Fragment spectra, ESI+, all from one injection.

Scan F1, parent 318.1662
69.0702[9%] "C5H9+"
70.0290[11%] "C3H4NO+"
70.0655[42%] "C4H8N+"
72.0810[25%] "C4H10N+"
84.0445[9%] "C4H6NO+"
84.0809[66%] "C5H10N+"
86.0965[100%] "C5H12N+"
102.0551[7%] "C4H8NO2+"
110.0715[21%] "C5H8N3+"
120.0811[33%] "C8H10N+ (loss of C5H14N2O6)"
129.1026[23%] "C6H13N2O+ (loss of C7H11NO5)"
132.1021[36%] "C6H14NO2+ (loss of C7H10N2O4)"
133.1057[6%]
141.0664[22%] "C6H9N2O2+ (loss of C7H15NO4)"
159.0764[37%] "C6H11N2O3+ (loss of C7H13NO3)"
187.0717[41%] "C7H11N2O4+ (loss of C6H13NO2)"
201.1238[28%] "C9H17N2O3+ (loss of C4H7NO3)"
247.1291[25%] "C10H19N2O5+ (loss of C3H5NO)"
265.2331[6%]
272.1591[7%]
292.3008[6%]
318.1663[8%] "precursor"
ID: Ion C13H24N3O6+, likely [M+H]+ of C13H23N3O6; structure open. Estimated probability 0.96. Retention 53 s.

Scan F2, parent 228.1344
72.0810[30%] "C4H10N+ (loss of C6H8N2O3)"
84.0445[15%] "C4H6NO+ (loss of C6H12N2O2)"
85.0397[14%] "C3H5N2O+ (loss of C7H13NO2)"
86.0965[6%] "C5H12N+ (loss of C5H6N2O3)"
113.0347[17%] "C4H5N2O2+ (loss of C6H13NO)"
113.1076[7%] "C6H13N2+ (loss of C4H5NO3)"
118.0865[7%] "C5H12NO2+ (loss of C5H6N2O)"
138.0917[5%] "C8H12NO+ (loss of C2H6N2O2)"
141.1025[31%] "C7H13N2O+ (loss of C3H5NO2)"
155.1180[5%] "C8H15N2O+ (loss of C2H3NO2)"
169.0973[54%] "C8H13N2O2+ (loss of C2H5NO)"
183.1131[37%] "C9H15N2O2+ (loss of CH3NO)"
211.1080[100%] "C10H15N2O3+ (loss of NH3)"
212.1117[12%]
228.1347[4%] "precursor"
ID: Composition C10H18N3O3+; not identified further. Likely class: Carboxylic acids and derivatives. Estimated probability 0.99. Retention 56 s.
Ranked candidates for C10H17N3O3 [M+H]+: CC(C)CC1NC(=O)C(CC(N)=O)NC1=O, p=0.17; Cordycedipeptide A, CCC(C)C1NC(=O)C(CC(N)=O)NC1=O, p=0.15; none of these, p=0.68

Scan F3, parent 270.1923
60.0560[4%]
70.0654[16%] "C4H8N+"
72.0810[8%] "C4H10N+ (loss of C8H14N4O2)"
84.0809[11%] "C5H10N+ (loss of C7H14N4O2)"
86.0965[18%] "C5H12N+ (loss of C7H12N4O2)"
91.8887[4%]
98.0600[4%] "C5H8NO+ (loss of C7H16N4O)"
120.0809[5%] "C8H10N+ (loss of C4H14N4O2)"
129.1024[9%] "C6H13N2O+ (loss of C6H11N3O)"
160.0279[4%]
183.1494[19%] "C10H19N2O+ (loss of C2H5N3O)"
192.9112[6%]
210.1599[5%] "C11H20N3O+ (loss of CH4N2O)"
211.1443[82%] "C11H19N2O2+ (loss of CH5N3)"
212.1476[10%]
248.9008[5%]
253.1663[16%] "C12H21N4O2+ (loss of NH3)"
266.0836[3%]
270.1925[100%] "precursor"
ID: Ion C12H24N5O2+, likely [M+H]+ of C12H23N5O2; structure open. Estimated probability 0.94. Retention 65 s.
Ranked candidates for C12H23N5O2 [M+H]+: cyclo(L-Leu-Arg), CC(C)CC1NC(=O)C(CCCNC(=N)N)NC1=O, p=0.36; CCC(C)C1NC(=O)C(CCCNC(=N)N)NC1=O (in silico), p=0.08; none of these, p=0.56

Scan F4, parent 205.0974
118.0652[8%] "C8H8N+ (loss of C3H5NO2)"
132.0810[5%] "C9H10N+ (loss of C2H3NO2)"
144.0810[13%] "C10H10N+ (loss of CH3NO2)"
146.0602[81%] "C9H8NO+ (loss of C2H5NO)"
147.0635[7%]
159.0916[9%] "C10H11N2+ (loss of CH2O2)"
188.0708[100%] "C11H10NO2+ (loss of NH3)"
189.0742[12%]
ID: C11H12N2O2, seen as [M+H]+. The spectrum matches Tryptophan, NC(Cc1c[nH]c2ccccc12)C(=O)O (MSI level 2). Alternative with the same formula: O=C(O)CNCc1c[nH]c2ccccc12. Retention 70 s.

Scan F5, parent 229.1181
70.0654[7%] "C4H8N+ (loss of C6H9NO4)"
72.0810[10%] "C4H10N+ (loss of C6H7NO4)"
84.0808[8%] "C5H10N+ (loss of C5H7NO4)"
85.0398[12%] "C3H5N2O+ (loss of C7H12O3)"
86.0964[14%] "C5H12N+ (loss of C5H5NO4)"
96.0807[7%] "C6H10N+ (loss of C4H7NO4)"
113.0346[18%] "C4H5N2O2+ (loss of C6H12O2)"
113.1074[16%] "C6H13N2+ (loss of C4H4O4)"
115.0866[6%] "C5H11N2O+ (loss of C5H6O3)"
116.0707[6%] "C5H10NO2+ (loss of C5H7NO2)"
129.1024[5%] "C6H13N2O+ (loss of C4H4O3)"
141.1025[100%] "C7H13N2O+ (loss of C3H4O3)"
142.1059[11%]
169.0973[34%] "C8H13N2O2+ (loss of C2H4O2)"
183.1131[6%] "C9H15N2O2+ (loss of CH2O2)"
211.1079[98%] "C10H15N2O3+ (loss of H2O)"
212.1122[9%]
229.1187[6%] "precursor"
ID: Ion C10H17N2O4+, likely [M+H]+ of C10H16N2O4; structure open. Estimated probability 0.97. Retention 71 s.
Ranked candidates for C10H16N2O4 [M+H]+: CC(C)CC1NC(=O)C(CC(=O)O)NC1=O, p=0.17; 2-(5-butan-2-yl-3,6-dioxopiperazin-2-yl)acetic acid, CCC(C)C1NC(=O)C(CC(=O)O)NC1=O (in silico), p=0.04; none of these, p=0.79

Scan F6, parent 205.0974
118.0653[6%] "C8H8N+ (loss of C3H5NO2)"
132.0811[4%] "C9H10N+ (loss of C2H3NO2)"
136.0759[6%]
144.0811[14%] "C10H10N+ (loss of CH3NO2)"
146.0603[81%] "C9H8NO+ (loss of C2H5NO)"
147.0636[10%]
159.0915[7%] "C10H11N2+ (loss of CH2O2)"
188.0709[100%] "C11H10NO2+ (loss of NH3)"
189.0743[11%]
ID: C11H12N2O2, seen as [M+H]+. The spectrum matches Tryptophan, NC(Cc1c[nH]c2ccccc12)C(=O)O (MSI level 2). Ambiguous: O=C(O)CNCc1c[nH]c2ccccc12 fits too. Retention 81 s.

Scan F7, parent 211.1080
69.0702[7%] "C5H9+ (loss of C5H6N2O3)"
70.0654[24%] "C4H8N+ (loss of C6H7NO3)"
72.0809[5%] "C4H10N+ (loss of C6H5NO3)"
84.0810[6%] "C5H10N+ (loss of C5H5NO3)"
85.0397[28%] "C3H5N2O+ (loss of C7H10O2)"
86.0965[19%] "C5H12N+ (loss of C5H3NO3)"
87.0442[5%]
88.0757[9%] "C4H10NO+ (loss of C6H5NO2)"
91.8904[5%]
96.0808[10%] "C6H10N+ (loss of C4H5NO3)"
113.0346[16%] "C4H5N2O2+ (loss of C6H10O)"
113.1073[19%] "C6H13N2+ (loss of C4H2O3)"
113.9138[5%]
141.1025[100%] "C7H13N2O+ (loss of C3H2O2)"
142.1060[10%]
169.0970[8%] "C8H13N2O2+ (loss of C2H2O)"
183.1504[5%]
187.9175[8%]
188.9246[8%]
193.9305[10%]
195.0770[10%] "C9H11N2O3+ (loss of CH4)"
211.1080[42%] "precursor"
ID: Composition C10H15N2O3+; not identified further. Likely class: Carboxylic acids and derivatives. Estimated probability 0.99. Retention 83 s.

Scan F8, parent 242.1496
70.0654[7%] "C4H8N+ (loss of C7H12N2O3)"
72.0811[7%] "C4H10N+ (loss of C7H10N2O3)"
84.0446[25%] "C4H6NO+ (loss of C7H14N2O2)"
84.0811[20%] "C5H10N+ (loss of C6H10N2O3)"
86.0965[100%] "C5H12N+ (loss of C6H8N2O3)"
91.8892[9%]
97.0649[28%] "C6H9O+ (loss of C5H11N3O2)"
129.0663[9%] "C5H9N2O2+ (loss of C6H11NO)"
129.1027[14%] "C6H13N2O+ (loss of C5H7NO2)"
130.0867[6%] "C6H12NO2+ (loss of C5H8N2O)"
141.0662[12%] "C6H9N2O2+ (loss of C5H11NO)"
143.8836[6%]
154.0863[8%] "C8H12NO2+ (loss of C3H8N2O)"
157.0612[16%] "C6H9N2O3+ (loss of C5H11N)"
189.2164[7%]
197.1287[82%] "C10H17N2O2+ (loss of CH3NO)"
198.1320[9%]
207.1503[8%]
225.1234[82%] "C11H17N2O3+ (loss of NH3)"
225.1602[17%]
226.1272[7%]
242.1512[9%] "precursor"
ID: Ion C11H20N3O3+, likely [M+H]+ of C11H19N3O3; structure open. Estimated probability 0.83. Retention 83 s.
Ranked candidates for C11H19N3O3 [M+H]+: CC(C)CC1NC(=O)C(CCC(N)=O)NC1=O, p=0.50; 3-(5-butan-2-yl-3,6-dioxopiperazin-2-yl)propanamide, CCC(C)C1NC(=O)C(CCC(N)=O)NC1=O (in silico), p=0.03; none of these, p=0.47

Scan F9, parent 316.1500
70.0654[12%] "C4H8N+"
72.0811[8%] "C4H10N+"
84.0808[13%] "C5H10N+"
86.0965[100%] "C5H12N+"
115.0504[5%] "C4H7N2O2+"
129.1026[6%] "C6H13N2O+ (loss of C7H9NO5)"
130.0655[19%] "C9H8N+ (loss of C4H14N2O6)"
132.1023[19%] "C6H14NO2+ (loss of C7H8N2O4)"
143.0452[14%] "C5H7N2O3+ (loss of C8H15NO3)"
185.0561[43%] "C7H9N2O4+ (loss of C6H13NO2)"
270.1234[6%]
270.1445[6%] "C12H20N3O4+ (loss of CH2O2)"
298.1186[5%]
ID: Ion C13H22N3O6+, likely [M+H]+ of C13H21N3O6; structure open. Estimated probability 0.96. Retention 93 s.

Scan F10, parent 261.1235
70.0654[86%] "C4H8N+ pyrrolinium (proline/pyrrolidine immonium)"
98.0601[14%] "C5H8NO+ (loss of C9H9NO2)"
107.0492[27%] "C7H7O+ hydroxybenzyl"
120.0809[4%]
136.0760[100%] "C8H10NO+ tyrosine immonium"
137.0791[6%]
147.0442[7%] "C9H7O2+ (loss of C5H10N2O)"
154.0739[6%]
155.0817[15%] "C7H11N2O2+ (piece *C1N=C(O)C2CCCN2C1=O)"
197.1288[5%]
233.1285[11%] "C13H17N2O2+ (loss of CO)"
261.1233[86%] "precursor"
ID: C14H16N2O3, seen as [M+H]+. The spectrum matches cyclo(tyrosyl-prolyl), O=C1C(Cc2ccc(O)cc2)N=C(O)C2CCCN12 (MSI level 2). Retention 96 s.

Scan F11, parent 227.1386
55.0266[4%]
70.0654[19%] "C4H8N+ (loss of C7H11NO3)"
84.0808[9%] "C5H10N+ (loss of C6H9NO3)"
86.0967[27%] "C5H12N+ (loss of C6H7NO3)"
90.9767[33%]
106.8768[5%]
114.0347[5%]
116.9997[5%]
129.1023[12%] "C6H13N2O+ (loss of C5H6O2)"
137.1076[10%] "C8H13N2+ (loss of C3H6O3)"
141.1029[6%] "C7H13N2O+ (loss of C4H6O2)"
149.1074[27%] "C9H13N2+ (loss of C2H6O3)"
163.1230[15%] "C10H15N2+ (loss of CH2O2 + H2O)"
163.9406[6%]
183.1132[6%] "C9H15N2O2+ (loss of C2H4O)"
191.1180[43%] "C11H15N2O+ (loss of 2 H2O)"
209.1287[25%] "C11H17N2O2+ (loss of H2O)"
211.1080[17%] "C10H15N2O3+ (loss of CH4)"
227.1389[100%] "precursor"
ID: Composition C11H19N2O3+; not identified further. Estimated probability 0.94. Retention 103 s.

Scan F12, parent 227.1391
68.0498[7%] "C4H6N+ (loss of C7H13NO3)"
69.0702[5%] "C5H9+ (loss of C6H10N2O3)"
70.0654[4%] "C4H8N+ (loss of C7H11NO3)"
86.0601[15%] "C4H8NO+ (loss of C7H11NO2)"
86.0965[100%] "C5H12N+ (loss of C6H7NO3)"
87.0998[5%]
113.0710[7%] "C5H9N2O+ (loss of C6H10O2)"
114.0551[14%] "C5H8NO2+ (loss of C6H11NO)"
153.1390[6%] "C9H17N2+ (loss of C2H2O3)"
181.1337[7%] "C10H17N2O+ (loss of CH2O2)"
199.1445[8%] "C10H19N2O2+ (loss of CO)"
227.1390[71%] "precursor"
ID: Ion C11H19N2O3+, likely [M+H]+ of C11H18N2O3; structure open. Estimated probability 0.95. Retention 113 s.
Ranked candidates for C11H18N2O3 [M+H]+: CCC(C)C1NC(=O)C2C(O)CCN2C1=O, p=0.06; CCC(C)C1NC(=O)C2CC(O)CN2C1=O, p=0.05; cyclo(L-Leu-L-4-Hyp), CC(C)CC1NC(=O)C2CC(O)CN2C1=O, p=0.05; CC(C)CC1NC(=O)C2C(O)CCN2C1=O, p=0.04; CCC(C)C1NC(=O)C2CCC(O)N2C1=O, p=0.03; none of these, p=0.77

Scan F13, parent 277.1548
72.0810[4%] "C4H10N+"
84.0445[18%] "C4H6NO+ (loss of C11H15NO2)"
86.0965[75%] "C5H12N+ (loss of C10H9NO3)"
87.0999[4%]
107.0492[23%] "C7H7O+ (loss of C8H14N2O2)"
114.0915[5%] "C6H12NO+ (loss of C9H9NO2)"
120.0810[67%] "C8H10N+ (loss of C7H11NO3)"
121.0844[5%]
136.0760[100%] "C8H10NO+ (loss of C7H11NO2)"
137.0793[9%]
166.0864[34%] "C9H12NO2+ (loss of C6H9NO)"
171.1129[9%] "C8H15N2O2+ (loss of C7H6O)"
204.1386[24%] "C13H18NO+ (loss of C2H3NO2)"
231.1128[12%] "C13H15N2O2+ (loss of C2H6O)"
232.1331[7%] "C14H18NO2+ (loss of CH3NO)"
249.1596[23%] "C14H21N2O2+ (loss of CO)"
277.1546[35%] "precursor"
ID: Composition C15H21N2O3+; not identified further. Estimated probability 1.00. Retention 155 s.

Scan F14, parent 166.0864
84.9598[47%]
102.9703[8%]
120.0809[100%] "C8H10N+ (loss of CH2O2)"
121.0843[10%]
ID: Composition C9H12NO2+; not identified further. Possibly formed in the source. Estimated probability 1.00. Retention 158 s.

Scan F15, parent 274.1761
55.0547[4%] "C4H7+"
70.0654[7%] "C4H8N+"
72.0810[86%] "C4H10N+"
73.0844[4%]
86.0965[40%] "C5H12N+ (loss of C7H12N2O4)"
99.0441[22%] "C5H7O2+ (loss of C7H17N3O2)"
112.0760[5%] "C6H10NO+ (loss of C6H14N2O3)"
115.0867[100%] "C5H11N2O+ (loss of C7H13NO3)"
129.1025[5%] "C6H13N2O+ (loss of C6H11NO3)"
132.1021[16%] "C6H14NO2+ (loss of C6H10N2O2)"
143.0818[26%] "C6H11N2O2+ (loss of C6H13NO2)"
211.1442[7%] "C11H19N2O2+ (loss of CH5NO2)"
212.1282[6%] "C11H18NO3+ (loss of CH6N2O)"
230.1383[7%] "C11H20NO4+ (loss of CH4N2)"
231.1703[17%] "C11H23N2O3+ (loss of HNCO)"
ID: Ion C12H24N3O4+, likely [M+H]+ of C12H23N3O4; structure open. Estimated probability 0.95. Retention 164 s.

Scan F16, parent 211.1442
70.0654[35%] "C4H8N+ (loss of C7H11NO2)"
86.0965[61%] "C5H12N+ (loss of C6H7NO2)"
88.0757[7%]
89.0598[3%]
96.0808[3%]
98.0601[16%] "C5H8NO+ (loss of C6H11NO)"
99.0438[3%]
114.0915[5%] "C6H12NO+ (loss of C5H7NO)"
133.1012[3%]
138.1279[4%] "C9H16N+ (loss of C2H3NO2)"
141.1385[3%]
147.1171[3%]
151.1120[7%]
166.1227[8%]
167.1543[4%] "C10H19N2+ (loss of CO2)"
183.1496[9%] "C10H19N2O+ (loss of CO)"
193.8582[3%]
195.0773[4%]
211.1444[100%] "precursor"
ID: Formula C11H18N2O2, ion [M+H]+. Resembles Cyclo(proline-leucine) (C1(=O)NC(CC(C)C)C(=O)N2CCCC12) but not peak for peak; possibly an isomer. Retention 165 s.

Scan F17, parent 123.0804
56.9653[26%]
70.0129[18%]
79.0181[100%] "C5H3O+ (loss of C3H8)"
82.0139[5%]
83.0605[5%]
88.0232[49%]
96.0446[10%]
100.0244[18%]
105.0700[13%] "C8H9+ (loss of H2O)"
123.0807[27%] "precursor"
ID: Ion C8H11O+, likely [M+H]+ of C8H10O; structure open. Estimated probability 0.98. Retention 189 s.

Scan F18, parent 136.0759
55.9350[12%]
81.0701[12%] "C6H9+ (loss of C2HNO)"
91.0543[100%] "C7H7+ (loss of CH3NO)"
95.0604[13%]
107.0861[12%]
118.0654[12%] "C8H8N+ (loss of H2O)"
119.0495[46%] "C8H7O+ (loss of NH3)"
132.0384[10%]
136.0760[63%] "precursor"
ID: Composition C8H10NO+; not identified further. Estimated probability 1.00. Retention 198 s.

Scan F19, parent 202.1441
58.0656[11%] "C3H8N+ (loss of C7H12O3)"
81.0700[8%] "C6H9+ (loss of C4H11NO3)"
86.0965[12%] "C5H12N+ (loss of C5H8O3)"
90.0550[100%] "C3H8NO2+ (loss of C7H12O)"
91.0584[5%]
95.0856[89%] "C7H11+ (loss of C3H9NO3)"
96.0890[7%]
104.0707[10%] "C4H10NO2+ (loss of C6H10O)"
112.1122[11%] "C7H14N+ (loss of C3H6O3)"
128.1437[11%] "C8H18N+ (loss of C2H2O3)"
129.1389[9%]
132.9699[4%]
ID: Ion C10H20NO3+, likely [M+H]+ of C10H19NO3; structure open. Estimated probability 0.94. Retention 199 s.
Ranked candidates for C10H19NO3 [M+H]+: 2-(5-methylhexanoylamino)propanoic acid, CC(C)CCCC(=O)NC(C)C(=O)O, p=0.15; CCC(C)CCC(=O)NC(C)C(=O)O (in silico), p=0.03; none of these, p=0.82

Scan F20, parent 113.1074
55.0547[5%] "C4H7+ (loss of C2H6N2)"
56.0500[8%] "C3H6N+ (loss of C3H7N)"
58.0656[16%] "C3H8N+ (loss of C3H5N)"
62.0242[6%]
68.0498[11%] "C4H6N+ (loss of C2H7N)"
70.0654[100%] "C4H8N+ (loss of C2H5N)"
71.0294[79%]
71.0687[4%]
72.0811[31%] "C4H10N+ (loss of C2H3N)"
72.9374[23%]
79.0544[6%]
80.0346[17%]
85.0761[21%] "C4H9N2+ (loss of C2H4)"
86.0600[6%]
90.9477[7%]
96.0808[100%] "C6H10N+ (loss of NH3)"
97.0842[9%]
113.1074[56%] "precursor"
ID: Composition C6H13N2+; not identified further. Estimated probability 1.00. Retention 209 s.

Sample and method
Sample origin: Clostridium sordelli
MS platform: Q Exactive
Preparation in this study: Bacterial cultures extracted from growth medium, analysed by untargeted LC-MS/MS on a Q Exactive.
Material: bacterial culture
Strain: G001950115 | Paraclostridium sordellii A032
Treatment: no bile acids (control)
Time: 72 h
Dataset: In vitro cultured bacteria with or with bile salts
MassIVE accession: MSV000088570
